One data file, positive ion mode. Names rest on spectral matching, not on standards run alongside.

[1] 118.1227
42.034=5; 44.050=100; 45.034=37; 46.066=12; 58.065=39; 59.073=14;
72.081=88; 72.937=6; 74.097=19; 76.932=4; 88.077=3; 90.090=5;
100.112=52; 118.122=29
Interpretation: Level 2: N,N-Diethylethanolamine | C6H15NO | [M+H]+ | CCN(CC)CCO. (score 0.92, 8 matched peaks).
Peaks:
118.122 = precursor
100.112 = C6H14N+
74.097 = C4H12N+
72.081 = C4H10N+
58.065 = C3H8N+
46.066 = C2H8N+
45.034 = C2H5O+
44.050 = C2H6N+

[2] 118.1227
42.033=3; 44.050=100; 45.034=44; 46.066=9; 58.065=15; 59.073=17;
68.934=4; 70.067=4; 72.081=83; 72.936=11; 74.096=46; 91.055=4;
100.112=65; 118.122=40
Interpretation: [M+H]+, C6H15NO, CCN(CC)CCO, N,N-Diethylethanolamine [level 2] No standard was run, so an isomer is possible. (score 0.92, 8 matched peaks).
Peaks:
118.122 = precursor
100.112 = C6H14N+
74.096 = C4H12N+
72.081 = C4H10N+
58.065 = C3H8N+
46.066 = C2H8N+
45.034 = C2H5O+
44.050 = C2H6N+

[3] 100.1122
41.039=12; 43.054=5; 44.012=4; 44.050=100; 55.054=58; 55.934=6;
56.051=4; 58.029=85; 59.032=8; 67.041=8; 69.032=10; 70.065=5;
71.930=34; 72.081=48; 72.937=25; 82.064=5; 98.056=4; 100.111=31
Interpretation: C6H14N+; most likely C6H13N as [M+H]+. No structure assigned.
Ranked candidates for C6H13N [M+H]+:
CC1CCCCN1: 0.13
Cyclohexylamine, NC1CCCCC1: 0.06
2,5-dimethylpyrrolidine, CC1CCC(C)N1: 0.03
something else: 0.78
Peaks:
100.111 = precursor
72.081 = C4H10N+
70.065 = C4H8N+
55.054 = C4H7+
44.050 = C2H6N+
43.054 = C3H7+
41.039 = C3H5+

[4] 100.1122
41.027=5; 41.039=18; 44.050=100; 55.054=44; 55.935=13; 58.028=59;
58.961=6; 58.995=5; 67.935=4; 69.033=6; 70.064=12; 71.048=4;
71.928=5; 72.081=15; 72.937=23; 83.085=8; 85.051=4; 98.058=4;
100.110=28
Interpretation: C6H14N+; most likely C6H13N as [M+H]+. No structure assigned.
Ranked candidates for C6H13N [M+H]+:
CC1CCCCN1: 0.13
Cyclohexylamine, NC1CCCCC1: 0.06
2,5-dimethylpyrrolidine, CC1CCC(C)N1: 0.03
something else: 0.78
Peaks:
83.085 = C6H11+
72.081 = C4H10N+
70.064 = C4H8N+
55.054 = C4H7+
44.050 = C2H6N+
41.039 = C3H5+

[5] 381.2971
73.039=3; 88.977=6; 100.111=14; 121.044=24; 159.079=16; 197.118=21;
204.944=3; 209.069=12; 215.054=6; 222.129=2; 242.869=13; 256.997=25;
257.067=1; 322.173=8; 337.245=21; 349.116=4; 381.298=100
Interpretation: Not annotated.

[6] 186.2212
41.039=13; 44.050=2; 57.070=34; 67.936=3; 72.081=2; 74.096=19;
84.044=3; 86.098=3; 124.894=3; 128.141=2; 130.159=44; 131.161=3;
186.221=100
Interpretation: The ion is C12H28N+.
Peaks:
186.221 = precursor
130.159 = C8H20N+
74.096 = C4H12N+
72.081 = C4H10N+
57.070 = C4H9+
41.039 = C3H5+

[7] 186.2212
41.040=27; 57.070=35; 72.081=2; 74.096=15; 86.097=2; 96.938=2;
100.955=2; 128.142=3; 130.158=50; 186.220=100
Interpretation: The ion is C12H28N+. Likely class: Organonitrogen compounds.
Peaks:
186.220 = precursor
130.158 = C8H20N+
74.096 = C4H12N+
57.070 = C4H9+

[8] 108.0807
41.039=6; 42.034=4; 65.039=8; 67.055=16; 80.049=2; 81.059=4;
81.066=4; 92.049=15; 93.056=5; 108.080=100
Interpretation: Neutral formula C7H9N ([M+H]+); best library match 2,6-Dimethylpyridine, SMILES Cc1cccc(C)n1. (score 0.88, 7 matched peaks).
Peaks:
108.080 = precursor
92.049 = C6H6N+
80.049 = C5H6N+
67.055 = C5H7+
65.039 = C5H5+
42.034 = C2H4N+
41.039 = C3H5+

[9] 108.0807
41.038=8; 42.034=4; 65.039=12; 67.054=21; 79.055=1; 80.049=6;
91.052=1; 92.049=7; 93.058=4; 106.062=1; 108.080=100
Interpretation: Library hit: 2,6-Dimethylpyridine; C7H9N; [M+H]+; Cc1cccc(C)n1. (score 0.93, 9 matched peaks).
Peaks:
108.080 = precursor
93.058 = C6H7N+•
92.049 = C6H6N+
80.049 = C5H6N+
79.055 = C6H7+
67.054 = C5H7+
65.039 = C5H5+
42.034 = C2H4N+
41.038 = C3H5+

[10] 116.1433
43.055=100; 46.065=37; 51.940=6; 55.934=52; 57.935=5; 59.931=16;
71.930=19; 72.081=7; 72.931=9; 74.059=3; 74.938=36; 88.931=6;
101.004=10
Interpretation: C7H18N+; most likely C7H17N as [M+H]+. No structure assigned.
Ranked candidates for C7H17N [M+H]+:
N,N-dimethylpentan-1-amine, CCCCCN(C)C: 0.10
something else: 0.90
Peaks:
72.081 = C4H10N+
46.065 = C2H8N+
43.055 = C3H7+

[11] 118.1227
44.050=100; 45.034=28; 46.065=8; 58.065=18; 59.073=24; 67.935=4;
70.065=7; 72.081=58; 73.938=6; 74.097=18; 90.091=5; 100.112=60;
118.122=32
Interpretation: [M+H]+ of N,N-Diethylethanolamine (C6H15NO); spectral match. CCN(CC)CCO. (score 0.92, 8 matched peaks).
Peaks:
118.122 = precursor
100.112 = C6H14N+
74.097 = C4H12N+
72.081 = C4H10N+
70.065 = C4H8N+
58.065 = C3H8N+
46.065 = C2H8N+
45.034 = C2H5O+
44.050 = C2H6N+

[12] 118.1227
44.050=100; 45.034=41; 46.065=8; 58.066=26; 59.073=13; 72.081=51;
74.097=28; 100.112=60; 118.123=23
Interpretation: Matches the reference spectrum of N,N-Diethylethanolamine. Formula C6H15NO, ion [M+H]+, structure CCN(CC)CCO. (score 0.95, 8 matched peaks).
Peaks:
118.123 = precursor
100.112 = C6H14N+
74.097 = C4H12N+
72.081 = C4H10N+
58.066 = C3H8N+
46.065 = C2H8N+
45.034 = C2H5O+
44.050 = C2H6N+

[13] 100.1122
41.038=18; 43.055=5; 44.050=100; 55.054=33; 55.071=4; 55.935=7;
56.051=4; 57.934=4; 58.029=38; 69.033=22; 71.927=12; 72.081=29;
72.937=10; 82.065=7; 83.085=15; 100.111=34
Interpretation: C6H14N+; most likely C6H13N as [M+H]+. No structure assigned.
Ranked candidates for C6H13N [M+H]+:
CC1CCCCN1: 0.13
Cyclohexylamine, NC1CCCCC1: 0.06
2,5-dimethylpyrrolidine, CC1CCC(C)N1: 0.03
something else: 0.78
Peaks:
100.111 = precursor
83.085 = C6H11+
72.081 = C4H10N+
55.054 = C4H7+
44.050 = C2H6N+
41.038 = C3H5+

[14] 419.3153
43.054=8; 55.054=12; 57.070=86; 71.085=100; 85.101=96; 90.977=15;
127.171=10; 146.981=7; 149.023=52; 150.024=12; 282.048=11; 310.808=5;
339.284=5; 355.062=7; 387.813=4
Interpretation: [M+H]+ of Bis(3,5,5-trimethylhexyl) phthalate (C26H42O4); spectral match. CC(CCOC(=O)c1ccccc1C(=O)OCCC(C)CC(C)(C)C)CC(C)(C)C No standard was run, so an isomer is possible. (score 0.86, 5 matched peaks).
Peaks:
149.023 = C8H5O3+
85.101 = C6H13+
71.085 = C5H11+
57.070 = C4H9+
43.054 = C3H7+

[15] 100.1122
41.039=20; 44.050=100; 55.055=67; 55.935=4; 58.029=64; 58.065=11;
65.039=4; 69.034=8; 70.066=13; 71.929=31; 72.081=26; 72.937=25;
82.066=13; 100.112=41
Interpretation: C6H14N+; most likely C6H13N as [M+H]+. No structure assigned.
Ranked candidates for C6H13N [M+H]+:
CC1CCCCN1: 0.13
Cyclohexylamine, NC1CCCCC1: 0.06
2,5-dimethylpyrrolidine, CC1CCC(C)N1: 0.03
something else: 0.78
Peaks:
100.112 = precursor
72.081 = C4H10N+
70.066 = C4H8N+
58.065 = C3H8N+
55.055 = C4H7+
44.050 = C2H6N+
41.039 = C3H5+

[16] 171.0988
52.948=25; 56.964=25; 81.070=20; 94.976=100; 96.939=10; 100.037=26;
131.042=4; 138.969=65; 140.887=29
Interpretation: No confident match or formula.

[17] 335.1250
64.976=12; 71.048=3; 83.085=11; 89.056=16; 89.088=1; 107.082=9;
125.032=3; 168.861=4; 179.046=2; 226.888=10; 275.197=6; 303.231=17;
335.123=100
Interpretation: Not annotated.

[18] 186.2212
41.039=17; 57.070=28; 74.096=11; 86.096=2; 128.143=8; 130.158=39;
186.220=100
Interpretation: Putatively Tributylamine (C12H27N, [M+H]+): CCCCN(CCCC)CCCC. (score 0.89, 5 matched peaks).
Peaks:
186.220 = precursor
130.158 = C8H20N+ (piece *N(CCCC)CCCC)
128.143 = C8H18N+ (piece *N(CCCC)CCCC)
86.096 = C5H12N+
74.096 = C4H12N+
57.070 = C4H9+ (piece *CCCC)

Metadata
Source: Homo sapiens
Mass spectrometer: 6545 Q-TOF LC/MS
Project: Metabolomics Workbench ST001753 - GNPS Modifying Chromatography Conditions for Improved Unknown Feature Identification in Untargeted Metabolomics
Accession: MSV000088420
